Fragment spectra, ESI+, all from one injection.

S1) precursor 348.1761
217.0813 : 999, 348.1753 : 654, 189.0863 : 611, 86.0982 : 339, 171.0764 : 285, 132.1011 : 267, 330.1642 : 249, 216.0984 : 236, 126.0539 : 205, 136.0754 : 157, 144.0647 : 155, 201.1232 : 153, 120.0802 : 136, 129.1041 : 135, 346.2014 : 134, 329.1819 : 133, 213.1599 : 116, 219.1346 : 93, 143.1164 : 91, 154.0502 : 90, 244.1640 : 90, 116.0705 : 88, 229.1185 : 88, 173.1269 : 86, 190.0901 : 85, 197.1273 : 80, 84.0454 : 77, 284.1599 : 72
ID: C14H26N3O7+; most likely C14H25N3O7 as [M+H]+. No structure assigned. (p = 0.98). RT 1.8 min.
Peak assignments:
  m/z 84.0454 C4H6NO+
  m/z 116.0705 C5H10NO2+
  m/z 120.0802 C8H10N+
  m/z 136.0754 C8H10NO+
  m/z 154.0502 C7H8NO3+ (loss of C7H18N2O4)
  m/z 171.0764 C7H11N2O3+ (loss of C7H15NO4)
  m/z 189.0863 C7H13N2O4+ (loss of C7H13NO3)
  m/z 201.1232 C9H17N2O3+ (loss of C5H9NO4)
  m/z 213.1599 C11H21N2O2+ (loss of C3H5NO5)
  m/z 216.0984 C8H14N3O4+ (loss of C6H12O3)
  m/z 217.0813 C8H13N2O5+ (loss of C6H13NO2)
  m/z 219.1346 C9H19N2O4+ (loss of C5H7NO3)
  m/z 229.1185 C10H17N2O4+ (loss of C4H9NO3)
  m/z 284.1599 C13H22N3O4+ (loss of CH2O2 + H2O)
  m/z 348.1753 precursor

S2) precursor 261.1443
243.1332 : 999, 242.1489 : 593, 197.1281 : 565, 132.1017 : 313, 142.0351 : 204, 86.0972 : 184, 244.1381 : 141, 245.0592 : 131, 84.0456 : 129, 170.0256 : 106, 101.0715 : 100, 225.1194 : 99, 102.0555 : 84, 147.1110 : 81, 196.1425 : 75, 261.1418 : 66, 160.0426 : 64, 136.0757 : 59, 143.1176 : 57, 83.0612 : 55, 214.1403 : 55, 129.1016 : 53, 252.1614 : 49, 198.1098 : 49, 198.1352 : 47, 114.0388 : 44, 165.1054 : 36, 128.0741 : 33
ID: C11H21N2O5+; most likely C11H20N2O5 as [M+H]+. No structure assigned. Class: Carboxylic acids and derivatives. (p = 0.95). RT 1.4 min.
Peak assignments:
  m/z 83.0612 C4H7N2+ (loss of C7H14O5)
  m/z 86.0972 C5H12N+ (loss of C6H9NO5)
  m/z 101.0715 C4H9N2O+ (loss of C7H12O4)
  m/z 102.0555 C4H8NO2+ (loss of C7H13NO3)
  m/z 129.1016 C6H13N2O+ (loss of C5H8O4)
  m/z 132.1017 C6H14NO2+ (loss of C5H7NO3)
  m/z 136.0757 C8H10NO+ (loss of C3H11NO4)
  m/z 143.1176 C7H15N2O+ (loss of C4H6O4)
  m/z 197.1281 C10H17N2O2+ (loss of CH2O2 + H2O)
  m/z 243.1332 C11H19N2O4+ (loss of H2O)
Chance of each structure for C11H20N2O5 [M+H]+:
  17% Glu-Leu, CC(C)CC(NC(=O)C(N)CCC(=O)O)C(=O)O
  14% glutamylisoleucine, CCC(C)C(NC(=O)C(N)CCC(=O)O)C(=O)O
  5% gamma-Glutamylleucine, CC(C)CC(NC(=O)CCC(N)C(=O)O)C(=O)O
  64% other

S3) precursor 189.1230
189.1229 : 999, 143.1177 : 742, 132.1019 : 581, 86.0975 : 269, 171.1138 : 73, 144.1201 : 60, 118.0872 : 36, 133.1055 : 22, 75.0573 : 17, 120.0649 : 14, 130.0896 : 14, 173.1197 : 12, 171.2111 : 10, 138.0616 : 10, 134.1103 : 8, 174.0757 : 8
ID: C8H17N2O3+; most likely C8H16N2O3 as [M+H]+. No structure assigned. Class: Carboxylic acids and derivatives. (p = 1.00). RT 1.3 min.
Peak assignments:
  m/z 86.0975 C5H12N+ (loss of C3H5NO3)
  m/z 118.0872 C5H12NO2+ (loss of C3H5NO)
  m/z 132.1019 C6H14NO2+ (loss of C2H3NO)
  m/z 143.1177 C7H15N2O+ (loss of CH2O2)
  m/z 171.1138 C8H15N2O2+ (loss of H2O)
  m/z 189.1229 precursor
Chance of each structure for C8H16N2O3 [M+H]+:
  17% Gly-Ile, CCC(C)C(NC(=O)CN)C(=O)O
  83% other

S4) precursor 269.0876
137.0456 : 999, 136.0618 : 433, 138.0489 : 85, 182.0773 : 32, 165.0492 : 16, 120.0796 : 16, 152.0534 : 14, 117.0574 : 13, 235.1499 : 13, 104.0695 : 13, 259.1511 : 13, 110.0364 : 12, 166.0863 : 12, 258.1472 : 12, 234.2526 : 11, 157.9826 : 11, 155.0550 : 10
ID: C10H12N4O5, seen as [M+H]+; assigned to Inosine, O=c1nc[nH]c2c1ncn2C1OC(CO)C(O)C1O. Class: Purine nucleosides. (p = 0.90). RT 1.0 min.
Peak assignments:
  m/z 137.0456 C5H5N4O+ (*n1cnc2c(=O)nc[nH]c21)
Chance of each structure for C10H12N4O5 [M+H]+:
  90% Inosine, O=c1nc[nH]c2c1ncn2C1OC(CO)C(O)C1O
  10% other

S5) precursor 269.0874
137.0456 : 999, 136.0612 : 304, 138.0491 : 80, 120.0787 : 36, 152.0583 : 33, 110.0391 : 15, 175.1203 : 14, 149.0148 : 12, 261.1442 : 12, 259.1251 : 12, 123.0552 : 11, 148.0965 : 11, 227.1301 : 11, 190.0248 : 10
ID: C10H12N4O5, seen as [M+H]+; assigned to Inosine, O=c1nc[nH]c2c1ncn2C1OC(CO)C(O)C1O. (p = 0.91). RT 1.0 min.
Peak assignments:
  m/z 136.0612 C4H10NO4+ (loss of C6H3N3O)
  m/z 137.0456 C5H5N4O+ (*n1cnc2c(=O)nc[nH]c21)
Chance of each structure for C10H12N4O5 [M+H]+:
  91% Inosine, O=c1nc[nH]c2c1ncn2C1OC(CO)C(O)C1O
  9% other

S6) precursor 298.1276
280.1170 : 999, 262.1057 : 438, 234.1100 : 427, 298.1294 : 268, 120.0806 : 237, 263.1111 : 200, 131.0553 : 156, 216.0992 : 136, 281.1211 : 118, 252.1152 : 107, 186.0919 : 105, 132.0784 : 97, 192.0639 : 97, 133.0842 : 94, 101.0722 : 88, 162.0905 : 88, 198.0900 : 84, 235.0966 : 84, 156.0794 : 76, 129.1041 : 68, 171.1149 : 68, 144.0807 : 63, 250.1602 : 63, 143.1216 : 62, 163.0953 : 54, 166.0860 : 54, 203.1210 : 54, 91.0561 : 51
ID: C14H20NO6+; most likely C14H19NO6 as [M+H]+. No structure assigned. (p = 0.91). RT 1.4 min.
Peak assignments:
  m/z 120.0806 C8H10N+ (loss of C6H10O6)
  m/z 144.0807 C10H10N+ (loss of C4H10O6)
  m/z 166.0860 C9H12NO2+ (loss of C5H8O4)
  m/z 186.0919 C12H12NO+ (loss of C2H8O5)
  m/z 235.0966 C13H15O4+ (loss of CH5NO2)
  m/z 280.1170 C14H18NO5+ (loss of H2O)
  m/z 298.1294 precursor
Chance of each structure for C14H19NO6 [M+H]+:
  24% O=C(O)C(Cc1ccccc1)NCC1(O)OCC(O)C1O
  19% O=C(O)C(Cc1ccccc1)NCC(=O)C(O)C(O)CO
  57% other

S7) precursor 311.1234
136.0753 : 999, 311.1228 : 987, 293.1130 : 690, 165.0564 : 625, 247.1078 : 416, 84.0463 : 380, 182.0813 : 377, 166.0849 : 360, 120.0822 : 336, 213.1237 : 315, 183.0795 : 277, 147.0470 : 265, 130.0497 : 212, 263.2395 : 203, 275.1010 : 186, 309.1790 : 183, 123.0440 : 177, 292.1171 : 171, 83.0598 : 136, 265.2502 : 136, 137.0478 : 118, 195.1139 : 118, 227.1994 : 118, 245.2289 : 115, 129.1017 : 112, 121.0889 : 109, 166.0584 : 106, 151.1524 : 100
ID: C14H19N2O6+; most likely C14H18N2O6 as [M+H]+. No structure assigned. Class: Carboxylic acids and derivatives. (p = 0.93). RT 1.2 min.
Peak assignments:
  m/z 83.0598 C4H7N2+
  m/z 121.0889 C8H11N+•
  m/z 123.0440 C7H7O2+ (loss of C7H12N2O4)
  m/z 129.1017 C6H13N2O+ (loss of C8H6O5)
  m/z 130.0497 C5H8NO3+ (loss of C9H11NO3)
  m/z 136.0753 C8H10NO+ (loss of C6H9NO5)
  m/z 137.0478 C7H7NO2+•
  m/z 182.0813 C9H12NO3+ (loss of C5H7NO3)
  m/z 195.1139 C10H15N2O2+ (loss of C4H4O4)
  m/z 213.1237 C10H17N2O3+ (loss of C4H2O3)
  m/z 247.1078 C13H15N2O3+ (loss of CH2O2 + H2O)
  m/z 293.1130 C14H17N2O5+ (loss of H2O)
  m/z 311.1228 precursor
Chance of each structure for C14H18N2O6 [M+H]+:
  22% Glutamyltyrosine, NC(CCC(=O)NC(Cc1ccc(O)cc1)C(=O)O)C(=O)O
  19% alpha-Glutamyl-Tyrosine, NC(CCC(=O)O)C(=O)NC(Cc1ccc(O)cc1)C(=O)O
  5% tyrosylglutamic acid, NC(Cc1ccc(O)cc1)C(=O)NC(CCC(=O)O)C(=O)O
  54% other

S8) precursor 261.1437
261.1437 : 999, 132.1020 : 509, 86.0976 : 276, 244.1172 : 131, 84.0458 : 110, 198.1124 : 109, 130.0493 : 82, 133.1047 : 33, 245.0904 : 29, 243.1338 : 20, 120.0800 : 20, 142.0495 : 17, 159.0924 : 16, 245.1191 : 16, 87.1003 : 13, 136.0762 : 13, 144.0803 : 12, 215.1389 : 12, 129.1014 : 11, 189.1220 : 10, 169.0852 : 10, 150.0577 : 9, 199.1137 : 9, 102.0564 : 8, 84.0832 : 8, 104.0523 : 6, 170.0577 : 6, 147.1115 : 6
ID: C11H20N2O5, seen as [M+H]+. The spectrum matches gamma-Glutamylleucine, CC(C)CC(NC(=O)CCC(N)C(=O)O)C(=O)O (MSI level 2). A positional isomer or stereoisomer could give the same spectrum. RT 1.9 min.
Peak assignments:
  m/z 86.0976 C5H12N+ (loss of C6H9NO5)
  m/z 130.0493 C5H8NO3+ (loss of C6H13NO2)
  m/z 132.1020 C6H14NO2+ (loss of C5H7NO3)
  m/z 142.0495 C6H8NO3+ (loss of C5H13NO2)
  m/z 198.1124 C10H16NO3+ (loss of CH5NO2)
  m/z 243.1338 C11H19N2O4+ (loss of H2O)
  m/z 244.1172 C11H18NO5+ (loss of NH3)
  m/z 261.1437 precursor

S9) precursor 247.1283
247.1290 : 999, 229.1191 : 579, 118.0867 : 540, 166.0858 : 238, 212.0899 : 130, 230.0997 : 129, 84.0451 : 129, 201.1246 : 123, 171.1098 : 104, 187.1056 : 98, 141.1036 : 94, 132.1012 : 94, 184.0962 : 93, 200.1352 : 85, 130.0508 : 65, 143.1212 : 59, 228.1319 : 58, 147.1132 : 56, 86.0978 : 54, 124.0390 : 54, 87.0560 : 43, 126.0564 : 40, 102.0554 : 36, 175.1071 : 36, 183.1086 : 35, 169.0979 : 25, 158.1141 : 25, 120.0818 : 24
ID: C10H19N2O5+; most likely C10H18N2O5 as [M+H]+. No structure assigned. Class: Carboxylic acids and derivatives. (p = 0.98). RT 1.2 min.
Peak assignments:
  m/z 84.0451 C4H6NO+ (loss of C6H13NO4)
  m/z 87.0560 C3H7N2O+ (loss of C7H12O4)
  m/z 102.0554 C4H8NO2+ (loss of C6H11NO3)
  m/z 118.0867 C5H12NO2+ (loss of C5H7NO3)
  m/z 120.0818 C8H10N+ (loss of C2H9NO5)
  m/z 124.0390 C6H6NO2+ (loss of C4H13NO3)
  m/z 130.0508 C5H8NO3+ (loss of C5H11NO2)
  m/z 132.1012 C6H14NO2+ (loss of C4H5NO3)
  m/z 147.1132 C6H15N2O2+ (loss of C4H4O3)
  m/z 166.0858 C9H12NO2+ (loss of CH7NO3)
  m/z 169.0979 C8H13N2O2+ (loss of C2H6O3)
  m/z 175.1071 C7H15N2O3+ (loss of C3H4O2)
  m/z 201.1246 C9H17N2O3+ (loss of CH2O2)
  m/z 229.1191 C10H17N2O4+ (loss of H2O)
  m/z 247.1290 precursor
Chance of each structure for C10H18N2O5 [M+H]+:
  15% gamma-glutamylvaline, CC(C)C(NC(=O)CCC(N)C(=O)O)C(=O)O
  85% other

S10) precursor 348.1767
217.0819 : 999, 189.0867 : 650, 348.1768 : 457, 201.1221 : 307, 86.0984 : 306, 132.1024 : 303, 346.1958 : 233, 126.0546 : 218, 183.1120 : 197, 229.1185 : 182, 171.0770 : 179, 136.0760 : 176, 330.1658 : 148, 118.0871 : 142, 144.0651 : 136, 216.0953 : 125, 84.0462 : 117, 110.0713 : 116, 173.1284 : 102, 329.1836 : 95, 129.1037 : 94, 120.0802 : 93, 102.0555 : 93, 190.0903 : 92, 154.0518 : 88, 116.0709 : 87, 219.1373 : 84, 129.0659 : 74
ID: C14H26N3O7+; most likely C14H25N3O7 as [M+H]+. No structure assigned. (p = 0.98). RT 1.8 min.
Peak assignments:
  m/z 102.0555 C4H8NO2+
  m/z 110.0713 C5H8N3+
  m/z 116.0709 C5H10NO2+
  m/z 118.0871 C5H12NO2+
  m/z 120.0802 C8H10N+
  m/z 126.0546 C6H8NO2+
  m/z 129.0659 C5H9N2O2+
  m/z 132.1024 C6H14NO2+
  m/z 136.0760 C8H10NO+
  m/z 144.0651 C6H10NO3+
  m/z 171.0770 C7H11N2O3+ (loss of C7H15NO4)
  m/z 173.1284 C8H17N2O2+ (loss of C6H9NO5)
  m/z 189.0867 C7H13N2O4+ (loss of C7H13NO3)
  m/z 217.0819 C8H13N2O5+ (loss of C6H13NO2)
  m/z 229.1185 C10H17N2O4+ (loss of C4H9NO3)
  m/z 330.1658 C14H24N3O6+ (loss of H2O)
  m/z 348.1768 precursor

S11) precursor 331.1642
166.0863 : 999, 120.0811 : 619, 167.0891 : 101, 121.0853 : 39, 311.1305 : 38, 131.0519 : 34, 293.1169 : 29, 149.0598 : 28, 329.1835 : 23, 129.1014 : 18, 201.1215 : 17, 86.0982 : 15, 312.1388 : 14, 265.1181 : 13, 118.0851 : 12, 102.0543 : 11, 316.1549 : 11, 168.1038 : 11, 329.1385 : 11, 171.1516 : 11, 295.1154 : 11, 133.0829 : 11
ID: Composition C18H23N2O4+; not identified further. (p = 1.00). RT 1.2 min.
Peak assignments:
  m/z 120.0811 C8H10N+
  m/z 166.0863 C9H12NO2+ (loss of C9H11NO2)

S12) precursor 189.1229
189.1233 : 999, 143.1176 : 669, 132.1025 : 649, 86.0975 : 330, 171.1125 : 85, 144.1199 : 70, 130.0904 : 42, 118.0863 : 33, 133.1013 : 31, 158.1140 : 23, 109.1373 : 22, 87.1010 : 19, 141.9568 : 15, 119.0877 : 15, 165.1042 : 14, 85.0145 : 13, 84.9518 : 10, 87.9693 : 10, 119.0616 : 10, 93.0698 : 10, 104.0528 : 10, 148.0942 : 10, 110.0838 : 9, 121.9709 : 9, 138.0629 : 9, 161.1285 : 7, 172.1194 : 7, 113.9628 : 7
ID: C8H17N2O3+; most likely C8H16N2O3 as [M+H]+. No structure assigned. Class: Carboxylic acids and derivatives. (p = 0.99). RT 1.3 min.
Peak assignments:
  m/z 86.0975 C5H12N+ (loss of C3H5NO3)
  m/z 118.0863 C5H12NO2+ (loss of C3H5NO)
  m/z 132.1025 C6H14NO2+ (loss of C2H3NO)
  m/z 143.1176 C7H15N2O+ (loss of CH2O2)
  m/z 171.1125 C8H15N2O2+ (loss of H2O)
  m/z 189.1233 precursor
Chance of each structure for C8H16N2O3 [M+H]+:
  17% Gly-Ile, CCC(C)C(NC(=O)CN)C(=O)O
  83% other

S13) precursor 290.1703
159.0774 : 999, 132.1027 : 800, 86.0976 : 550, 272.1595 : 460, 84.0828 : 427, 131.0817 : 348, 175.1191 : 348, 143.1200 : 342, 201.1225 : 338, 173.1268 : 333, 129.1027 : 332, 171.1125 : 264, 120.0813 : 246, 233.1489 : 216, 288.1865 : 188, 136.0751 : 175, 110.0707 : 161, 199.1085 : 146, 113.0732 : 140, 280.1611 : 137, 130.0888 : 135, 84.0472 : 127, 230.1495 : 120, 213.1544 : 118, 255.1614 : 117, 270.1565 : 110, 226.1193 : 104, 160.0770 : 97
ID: C12H24N3O5+; most likely C12H23N3O5 as [M+H]+. No structure assigned. (p = 0.93). RT 1.7 min.
Peak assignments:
  m/z 110.0707 C5H8N3+ (loss of C7H16O5)
  m/z 120.0813 C8H10N+ (loss of C4H14N2O5)
  m/z 129.1027 C6H13N2O+ (loss of C6H11NO4)
  m/z 131.0817 C5H11N2O2+ (loss of C7H13NO3)
  m/z 132.1027 C6H14NO2+ (loss of C6H10N2O3)
  m/z 136.0751 C8H10NO+ (loss of C4H14N2O4)
  m/z 159.0774 C6H11N2O3+ (loss of C6H13NO2)
  m/z 171.1125 C8H15N2O2+ (loss of C4H9NO3)
  m/z 199.1085 C9H15N2O3+ (loss of C3H9NO2)
  m/z 226.1193 C10H16N3O3+ (loss of C2H8O2)
  m/z 230.1495 C10H20N3O3+ (loss of C2H4O2)
  m/z 233.1489 C10H21N2O4+ (loss of C2H3NO)
  m/z 272.1595 C12H22N3O4+ (loss of H2O)

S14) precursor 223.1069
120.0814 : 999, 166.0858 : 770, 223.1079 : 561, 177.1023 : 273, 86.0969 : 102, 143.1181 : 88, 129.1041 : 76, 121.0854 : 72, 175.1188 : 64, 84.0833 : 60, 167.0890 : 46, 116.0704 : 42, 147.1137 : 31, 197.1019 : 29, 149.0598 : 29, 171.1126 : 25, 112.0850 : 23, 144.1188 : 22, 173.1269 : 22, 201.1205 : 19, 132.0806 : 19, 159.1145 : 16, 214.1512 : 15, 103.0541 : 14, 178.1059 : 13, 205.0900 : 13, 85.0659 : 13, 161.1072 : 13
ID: Putatively Glycyl-L-phenylalanine (C11H14N2O3, [M+H]+): NCC(=O)NC(Cc1ccccc1)C(=O)O Stereochemistry is not determined. RT 1.7 min.
Peak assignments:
  m/z 103.0541 C8H7+ (loss of C3H8N2O3)
  m/z 120.0814 C8H10N+ phenylalanine immonium
  m/z 149.0598 C9H9O2+ (*C(Cc1ccccc1)C(=O)O)
  m/z 166.0858 C9H12NO2+ (*NC(Cc1ccccc1)C(=O)O)
  m/z 177.1023 C10H13N2O+ (loss of CH2O2)
  m/z 223.1079 precursor

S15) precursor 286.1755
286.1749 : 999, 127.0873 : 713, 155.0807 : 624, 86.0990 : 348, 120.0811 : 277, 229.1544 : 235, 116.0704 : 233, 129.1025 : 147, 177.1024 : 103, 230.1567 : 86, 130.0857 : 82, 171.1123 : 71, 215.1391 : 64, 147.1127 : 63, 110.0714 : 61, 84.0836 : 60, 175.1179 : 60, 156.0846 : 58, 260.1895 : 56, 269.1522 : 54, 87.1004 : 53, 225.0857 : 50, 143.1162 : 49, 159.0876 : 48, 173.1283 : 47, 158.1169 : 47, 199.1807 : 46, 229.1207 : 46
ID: C13H24N3O4+; most likely C13H23N3O4 as [M+H]+. No structure assigned. (p = 0.95). RT 2.0 min.
Peak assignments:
  m/z 110.0714 C5H8N3+ (loss of C8H16O4)
  m/z 116.0704 C5H10NO2+ (loss of C8H14N2O2)
  m/z 120.0811 C8H10N+ (loss of C5H14N2O4)
  m/z 127.0873 C6H11N2O+ (loss of C7H13NO3)
  m/z 129.1025 C6H13N2O+ (loss of C7H11NO3)
  m/z 130.0857 C6H12NO2+ (loss of C7H12N2O2)
  m/z 147.1127 C6H15N2O2+ (loss of C7H9NO2)
  m/z 171.1123 C8H15N2O2+ (loss of C5H9NO2)
  m/z 173.1283 C8H17N2O2+ (loss of C5H7NO2)
  m/z 177.1024 C10H13N2O+ (loss of C3H11NO3)
  m/z 199.1807 C11H23N2O+ (loss of C2HNO3)
  m/z 215.1391 C10H19N2O3+ (loss of C3H5NO)
  m/z 229.1544 C11H21N2O3+ (loss of C2H3NO)
  m/z 286.1749 precursor

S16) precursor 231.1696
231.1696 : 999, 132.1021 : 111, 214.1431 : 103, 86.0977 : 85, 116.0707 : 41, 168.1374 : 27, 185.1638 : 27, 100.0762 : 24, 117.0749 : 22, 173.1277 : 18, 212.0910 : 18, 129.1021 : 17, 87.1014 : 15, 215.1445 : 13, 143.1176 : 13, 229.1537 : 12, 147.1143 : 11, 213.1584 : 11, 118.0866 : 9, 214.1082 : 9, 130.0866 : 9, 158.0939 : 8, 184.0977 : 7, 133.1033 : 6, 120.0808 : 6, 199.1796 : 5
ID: C11H23N2O3+; most likely C11H22N2O3 as [M+H]+. No structure assigned. (p = 0.96). RT 1.9 min.
Peak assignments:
  m/z 100.0762 C5H10NO+ (loss of C6H13NO2)
  m/z 116.0707 C5H10NO2+ (loss of C6H13NO)
  m/z 118.0866 C5H12NO2+ (loss of C6H11NO)
  m/z 120.0808 C8H10N+ (loss of C3H13NO3)
  m/z 129.1021 C6H13N2O+ (loss of C5H10O2)
  m/z 130.0866 C6H12NO2+ (loss of C5H11NO)
  m/z 132.1021 C6H14NO2+ (loss of C5H9NO)
  m/z 143.1176 C7H15N2O+ (loss of C4H8O2)
  m/z 214.1431 C11H20NO3+ (loss of NH3)
  m/z 231.1696 precursor
Chance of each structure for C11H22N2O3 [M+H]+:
  20% 2-(5-aminopentanoylamino)-4-methylpentanoic acid, CC(C)CC(NC(=O)CCCCN)C(=O)O
  80% other

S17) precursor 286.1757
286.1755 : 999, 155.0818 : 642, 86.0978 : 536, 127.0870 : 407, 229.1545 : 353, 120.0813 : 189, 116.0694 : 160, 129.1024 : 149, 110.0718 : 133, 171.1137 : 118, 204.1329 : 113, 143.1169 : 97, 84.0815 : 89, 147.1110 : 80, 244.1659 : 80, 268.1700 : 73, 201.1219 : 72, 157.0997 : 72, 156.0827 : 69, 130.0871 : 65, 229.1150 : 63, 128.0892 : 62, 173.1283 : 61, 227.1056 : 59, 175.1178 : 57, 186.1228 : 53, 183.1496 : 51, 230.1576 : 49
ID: C13H24N3O4+; most likely C13H23N3O4 as [M+H]+. No structure assigned. (p = 0.96). RT 1.9 min.
Peak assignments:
  m/z 84.0815 C5H10N+
  m/z 110.0718 C5H8N3+ (loss of C8H16O4)
  m/z 120.0813 C8H10N+ (loss of C5H14N2O4)
  m/z 127.0870 C6H11N2O+ (loss of C7H13NO3)
  m/z 129.1024 C6H13N2O+ (loss of C7H11NO3)
  m/z 130.0871 C6H12NO2+ (loss of C7H12N2O2)
  m/z 155.0818 C7H11N2O2+ (loss of C6H13NO2)
  m/z 171.1137 C8H15N2O2+ (loss of C5H9NO2)
  m/z 173.1283 C8H17N2O2+ (loss of C5H7NO2)
  m/z 183.1496 C10H19N2O+ (loss of C3H5NO3)
  m/z 229.1545 C11H21N2O3+ (loss of C2H3NO)
  m/z 244.1659 C11H22N3O3+ (loss of C2H2O)
  m/z 286.1755 precursor

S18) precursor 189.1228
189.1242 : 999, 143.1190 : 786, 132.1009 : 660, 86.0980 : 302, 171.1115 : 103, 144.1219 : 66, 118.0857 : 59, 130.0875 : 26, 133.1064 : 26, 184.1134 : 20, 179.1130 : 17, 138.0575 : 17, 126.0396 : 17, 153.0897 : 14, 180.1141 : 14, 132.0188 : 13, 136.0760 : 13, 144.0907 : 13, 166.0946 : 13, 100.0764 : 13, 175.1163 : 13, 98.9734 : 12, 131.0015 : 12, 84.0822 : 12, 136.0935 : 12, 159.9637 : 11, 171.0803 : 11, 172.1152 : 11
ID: C8H16N2O3, seen as [M+H]+. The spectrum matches Gly-Leu, CC(C)CC(NC(=O)CN)C(=O)O (MSI level 2). Stereochemistry is not determined. RT 1.2 min.
Peak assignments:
  m/z 143.1190 C7H15N2O+ (loss of CH2O2)
  m/z 189.1242 precursor

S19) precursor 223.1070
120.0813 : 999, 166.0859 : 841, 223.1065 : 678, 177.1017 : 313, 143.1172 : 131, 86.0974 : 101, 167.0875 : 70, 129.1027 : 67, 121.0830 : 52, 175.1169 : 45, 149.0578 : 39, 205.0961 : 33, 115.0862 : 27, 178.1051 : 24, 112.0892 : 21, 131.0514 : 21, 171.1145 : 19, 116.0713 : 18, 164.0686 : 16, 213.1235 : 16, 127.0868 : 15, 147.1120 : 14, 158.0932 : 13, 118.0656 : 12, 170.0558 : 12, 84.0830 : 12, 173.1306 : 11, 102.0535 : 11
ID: Putatively Glycyl-L-phenylalanine (C11H14N2O3, [M+H]+): NCC(=O)NC(Cc1ccccc1)C(=O)O. RT 1.8 min.
Peak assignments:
  m/z 120.0813 C8H10N+ phenylalanine immonium
  m/z 166.0859 C9H12NO2+ (*NC(Cc1ccccc1)C(=O)O)
  m/z 177.1017 C10H13N2O+ (loss of CH2O2)
  m/z 223.1065 precursor

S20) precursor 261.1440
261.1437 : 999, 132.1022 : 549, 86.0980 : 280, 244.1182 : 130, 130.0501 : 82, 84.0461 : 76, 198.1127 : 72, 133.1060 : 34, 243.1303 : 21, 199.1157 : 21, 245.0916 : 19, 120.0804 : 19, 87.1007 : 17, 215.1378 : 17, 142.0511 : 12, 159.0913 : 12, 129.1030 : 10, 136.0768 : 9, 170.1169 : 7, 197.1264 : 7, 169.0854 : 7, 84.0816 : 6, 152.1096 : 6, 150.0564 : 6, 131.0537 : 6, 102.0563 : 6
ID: [M+H]+, C11H20N2O5, CC(C)CC(NC(=O)CCC(N)C(=O)O)C(=O)O, gamma-Glutamylleucine [level 2] Isomers are not excluded. RT 1.9 min.
Peak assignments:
  m/z 130.0501 C5H8NO3+ (loss of C6H13NO2)
  m/z 132.1022 C6H14NO2+ (loss of C5H7NO3)
  m/z 142.0511 C6H8NO3+ (loss of C5H13NO2)
  m/z 169.0854 C9H13O3+ (loss of C2H8N2O2)
  m/z 198.1127 C10H16NO3+ (loss of CH5NO2)
  m/z 244.1182 C11H18NO5+ (loss of NH3)
  m/z 261.1437 precursor

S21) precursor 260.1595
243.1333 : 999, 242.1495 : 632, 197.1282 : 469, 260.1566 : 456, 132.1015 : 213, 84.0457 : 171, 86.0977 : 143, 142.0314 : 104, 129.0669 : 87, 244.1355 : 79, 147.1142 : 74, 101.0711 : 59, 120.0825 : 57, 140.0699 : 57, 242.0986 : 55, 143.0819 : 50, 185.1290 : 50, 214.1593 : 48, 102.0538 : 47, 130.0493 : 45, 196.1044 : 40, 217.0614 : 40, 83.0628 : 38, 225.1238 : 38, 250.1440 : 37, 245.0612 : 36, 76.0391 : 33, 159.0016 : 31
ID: C11H22N3O4+; most likely C11H21N3O4 as [M+H]+. No structure assigned. (p = 0.97). RT 1.3 min.
Peak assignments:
  m/z 101.0711 C4H9N2O+ (loss of C7H13NO3)
  m/z 129.0669 C5H9N2O2+ (loss of C6H13NO2)
  m/z 130.0493 C5H8NO3+ (loss of C6H14N2O)
  m/z 132.1015 C6H14NO2+ (loss of C5H8N2O2)
  m/z 140.0699 C7H10NO2+ (loss of C4H12N2O2)
  m/z 143.0819 C6H11N2O2+ (loss of C5H11NO2)
  m/z 185.1290 C9H17N2O2+ (loss of C2H5NO2)
  m/z 197.1282 C10H17N2O2+ (loss of CH5NO2)
  m/z 242.1495 C11H20N3O3+ (loss of H2O)
  m/z 243.1333 C11H19N2O4+ (loss of NH3)

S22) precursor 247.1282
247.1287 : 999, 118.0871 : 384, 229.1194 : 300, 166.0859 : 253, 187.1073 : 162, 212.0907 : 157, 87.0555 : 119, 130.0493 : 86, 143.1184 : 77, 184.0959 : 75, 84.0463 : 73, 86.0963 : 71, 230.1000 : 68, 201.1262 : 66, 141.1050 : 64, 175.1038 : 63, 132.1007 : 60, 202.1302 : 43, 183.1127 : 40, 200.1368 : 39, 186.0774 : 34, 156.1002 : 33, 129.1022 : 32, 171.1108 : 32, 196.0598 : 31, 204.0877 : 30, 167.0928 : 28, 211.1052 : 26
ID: C10H19N2O5+; most likely C10H18N2O5 as [M+H]+. No structure assigned. Class: Carboxylic acids and derivatives. (p = 0.98). RT 1.2 min.
Peak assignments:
  m/z 86.0963 C5H12N+ (loss of C5H7NO5)
  m/z 87.0555 C3H7N2O+ (loss of C7H12O4)
  m/z 118.0871 C5H12NO2+ (loss of C5H7NO3)
  m/z 129.1022 C6H13N2O+ (loss of C4H6O4)
  m/z 130.0493 C5H8NO3+ (loss of C5H11NO2)
  m/z 143.1184 C7H15N2O+ (loss of C3H4O4)
  m/z 166.0859 C9H12NO2+ (loss of CH7NO3)
  m/z 183.1127 C9H15N2O2+ (loss of CH2O2 + H2O)
  m/z 186.0774 C8H12NO4+ (loss of C2H7NO)
  m/z 187.1073 C8H15N2O3+ (loss of C2H4O2)
  m/z 204.0877 C8H14NO5+ (loss of C2H5N)
  m/z 229.1194 C10H17N2O4+ (loss of H2O)
  m/z 247.1287 precursor
Chance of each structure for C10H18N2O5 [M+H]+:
  15% gamma-glutamylvaline, CC(C)C(NC(=O)CCC(N)C(=O)O)C(=O)O
  85% other

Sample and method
Organism: Mus musculus
MS platform: maXis
Study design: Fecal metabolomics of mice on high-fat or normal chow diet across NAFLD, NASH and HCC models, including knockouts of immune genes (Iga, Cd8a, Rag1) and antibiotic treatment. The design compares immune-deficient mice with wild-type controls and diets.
Preparation in this study: Feces extracted with ethanol-water (9:1), sulfadimethoxine internal standard; reverse-phase C18 LC-MS, ESI positive, maXis Impact HD.
This injection: time: 5 months; method: reverse phase C18, ESI positive, maXis Impact HD; treatment: high-fat diet; extract: ethanol-water (9:1); material: feces; antibiotics: none; health: NASH driven HCC, TGFbrko; strain: FVB
Study: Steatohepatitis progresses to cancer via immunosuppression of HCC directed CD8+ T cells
